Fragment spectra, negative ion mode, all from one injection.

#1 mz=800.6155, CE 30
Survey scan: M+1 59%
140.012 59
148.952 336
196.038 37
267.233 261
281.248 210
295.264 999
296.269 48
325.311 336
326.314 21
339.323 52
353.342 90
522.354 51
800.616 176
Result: Head-group and chain ions give phosphatidylethanolamine: PE 19:1_21:0, C45H88NO8P, [M-H]-. Retention time: 1101 s.
Peaks:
- 140.012 = C2H7NO4P-
- 148.952 = C2NO5P-•
- 267.233 = C17H31O2-
- 281.248 = C18H33O2-
- 295.264 = C19H35O2-
- 325.311 = C21H41O2-
- 353.342 = C23H45O2-
- 800.616 = precursor

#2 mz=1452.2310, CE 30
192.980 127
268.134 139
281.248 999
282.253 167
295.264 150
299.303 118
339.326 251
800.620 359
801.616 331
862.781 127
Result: No annotation. Retention time: 1097 s.

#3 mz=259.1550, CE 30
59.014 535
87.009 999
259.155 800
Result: Ion formula C13H23O5-; adduct and structure open. Retention time: 1095 s.
Peaks:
- 59.014 = C2H3O2-
- 87.009 = C3H3O3-
- 259.155 = precursor

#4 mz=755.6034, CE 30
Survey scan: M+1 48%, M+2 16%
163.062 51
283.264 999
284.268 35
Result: Not annotated. Retention time: 1102 s.

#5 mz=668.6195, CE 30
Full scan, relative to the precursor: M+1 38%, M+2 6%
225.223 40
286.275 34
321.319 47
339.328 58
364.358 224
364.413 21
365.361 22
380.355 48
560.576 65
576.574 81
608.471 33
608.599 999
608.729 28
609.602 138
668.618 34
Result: [M+CH3COO]- of Cer 39:0;O2, C39H79NO3. Retention time: 1096 s.
Peaks:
- 225.223 = C15H29O-
- 339.328 = C22H43O2-
- 364.358 = C24H46NO-
- 560.576 = C38H74NO-
- 576.574 = C38H74NO2-
- 608.599 = C39H78NO3-
- 668.618 = precursor

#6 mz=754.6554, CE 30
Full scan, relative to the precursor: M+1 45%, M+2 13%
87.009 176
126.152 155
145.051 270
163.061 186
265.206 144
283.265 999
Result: Level 4: C43H85NO5 | [M+CH3COO]-. Retention time: 1092 s.
Peaks:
- 87.009 = C3H3O3-
- 145.051 = C6H9O4-
- 163.061 = C6H11O5-
- 283.265 = C18H35O2-

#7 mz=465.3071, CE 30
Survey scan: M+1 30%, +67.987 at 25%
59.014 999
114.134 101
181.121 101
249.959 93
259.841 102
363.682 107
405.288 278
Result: Unassigned. Retention time: 1101 s.

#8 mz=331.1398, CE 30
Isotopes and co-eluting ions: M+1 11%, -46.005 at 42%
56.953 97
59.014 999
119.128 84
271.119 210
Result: Ion formula C15H23O8-; adduct and structure open. Retention time: 1092 s.
Peaks:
- 59.014 = C2H3O2-
- 271.119 = C13H19O6-

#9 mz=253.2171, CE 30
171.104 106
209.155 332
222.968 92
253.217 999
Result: Ion formula C16H29O2-; adduct and structure open. Possibly formed in the source. Retention time: 1093 s.
Peaks:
- 209.155 = C13H21O2-
- 253.217 = precursor

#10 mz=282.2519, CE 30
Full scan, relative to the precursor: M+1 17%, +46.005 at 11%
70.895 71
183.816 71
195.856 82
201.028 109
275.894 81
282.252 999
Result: No confident match or formula. Retention time: 1093 s.

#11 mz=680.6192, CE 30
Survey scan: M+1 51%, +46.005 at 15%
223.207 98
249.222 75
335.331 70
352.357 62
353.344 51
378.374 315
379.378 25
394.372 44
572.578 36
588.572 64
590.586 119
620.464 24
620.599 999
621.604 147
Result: Ion formula C42H82NO5-; adduct and structure open. Class: Sphingolipids. Retention time: 1093 s.
Peaks:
- 223.207 = C15H27O-
- 249.222 = C17H29O-
- 335.331 = C23H43O-
- 378.374 = C25H48NO-
- 588.572 = C39H74NO2-
- 620.599 = C40H78NO3-

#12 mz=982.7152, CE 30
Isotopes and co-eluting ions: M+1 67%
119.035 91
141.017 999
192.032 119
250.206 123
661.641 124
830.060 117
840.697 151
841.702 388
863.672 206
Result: No annotation. Retention time: 1102 s.

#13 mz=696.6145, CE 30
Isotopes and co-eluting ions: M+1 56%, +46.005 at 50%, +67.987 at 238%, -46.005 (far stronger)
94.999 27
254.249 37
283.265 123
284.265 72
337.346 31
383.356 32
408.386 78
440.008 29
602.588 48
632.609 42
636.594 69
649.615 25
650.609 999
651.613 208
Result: Ion formula C42H82NO6-; adduct and structure open. Retention time: 1100 s.
Peaks:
- 283.265 = C18H35O2-
- 602.588 = C40H76NO2-
- 636.594 = C40H78NO4-
- 650.609 = C41H80NO4-

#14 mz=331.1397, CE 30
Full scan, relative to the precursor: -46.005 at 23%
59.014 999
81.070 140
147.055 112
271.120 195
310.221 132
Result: Ion formula C15H23O8-; adduct and structure open. Retention time: 1098 s.
Peaks:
- 59.014 = C2H3O2-
- 271.120 = C13H19O6-

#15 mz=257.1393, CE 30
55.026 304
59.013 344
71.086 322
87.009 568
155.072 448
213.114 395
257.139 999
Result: Ion formula C13H21O5-; adduct and structure open. Retention time: 1092 s.
Peaks:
- 59.013 = C2H3O2-
- 71.086 = C5H11-
- 87.009 = C3H3O3-
- 155.072 = C8H11O3-
- 213.114 = C11H17O4-
- 257.139 = precursor

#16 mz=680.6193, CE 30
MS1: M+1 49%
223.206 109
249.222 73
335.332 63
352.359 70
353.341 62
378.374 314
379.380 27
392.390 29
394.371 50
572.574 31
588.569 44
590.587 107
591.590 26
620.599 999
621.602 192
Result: Ion formula C42H82NO5-; adduct and structure open. Class: Sphingolipids. Retention time: 1102 s.
Peaks:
- 223.206 = C15H27O-
- 249.222 = C17H29O-
- 335.332 = C23H43O-
- 352.359 = C23H46NO-
- 378.374 = C25H48NO-
- 590.587 = C39H76NO2-
- 620.599 = C40H78NO3-

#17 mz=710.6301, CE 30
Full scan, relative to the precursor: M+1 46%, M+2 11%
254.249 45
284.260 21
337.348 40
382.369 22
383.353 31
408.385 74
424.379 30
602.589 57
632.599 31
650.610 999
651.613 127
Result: Ion formula C43H84NO6-; adduct and structure open. Retention time: 1102 s.
Peaks:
- 254.249 = C16H32NO-
- 408.385 = C26H50NO2-
- 602.589 = C40H76NO2-
- 650.610 = C41H80NO4-

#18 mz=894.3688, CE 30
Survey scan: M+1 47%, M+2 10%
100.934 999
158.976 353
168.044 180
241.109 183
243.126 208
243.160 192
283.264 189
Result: Unknown. Retention time: 1095 s.

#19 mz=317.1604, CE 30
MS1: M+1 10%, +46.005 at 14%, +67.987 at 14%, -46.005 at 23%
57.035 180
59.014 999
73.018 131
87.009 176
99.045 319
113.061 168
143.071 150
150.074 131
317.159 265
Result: Ion formula C15H25O7-; adduct and structure open. Retention time: 1092 s.
Peaks:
- 57.035 = C3H5O-
- 59.014 = C2H3O2-
- 87.009 = C3H3O3-
- 99.045 = C5H7O2-
- 113.061 = C6H9O2-
- 143.071 = C7H11O3-
- 317.159 = precursor

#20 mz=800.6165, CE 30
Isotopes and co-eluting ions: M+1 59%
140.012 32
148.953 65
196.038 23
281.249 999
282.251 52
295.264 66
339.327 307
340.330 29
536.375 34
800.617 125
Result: Head-group and chain ions give phosphatidylethanolamine: PE 18:1_22:0, C45H88NO8P, [M-H]-. Retention time: 1094 s.
Peaks:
- 281.249 = C18H33O2-
- 295.264 = C19H35O2-
- 339.327 = C22H43O2-
- 800.617 = precursor

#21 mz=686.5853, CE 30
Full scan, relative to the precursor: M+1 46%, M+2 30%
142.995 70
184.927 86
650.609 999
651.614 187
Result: Ion formula C41H81ClNO4-; adduct and structure open. This ion alone may not settle the call. Retention time: 1100 s.
Peaks:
- 650.609 = C41H80NO4-

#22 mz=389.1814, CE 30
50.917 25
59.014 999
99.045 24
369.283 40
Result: Ion formula C18H29O9-; adduct and structure open. Retention time: 1093 s.
Peaks:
- 59.014 = C2H3O2-

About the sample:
Sample origin: Caenorhabditis elegans
Mass spectrometer: Thermo Orbitrap ID-X Tribrid
Study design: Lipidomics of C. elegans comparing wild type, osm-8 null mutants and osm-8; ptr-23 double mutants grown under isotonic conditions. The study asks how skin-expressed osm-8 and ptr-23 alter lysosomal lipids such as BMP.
Method: negative mode lipidomics, C18
Time: day 1 adult
Medium: NGM plates with OP50, 51 mM NaCl
Genotype: wild type
Material: whole worms (day 1 adults)
Study: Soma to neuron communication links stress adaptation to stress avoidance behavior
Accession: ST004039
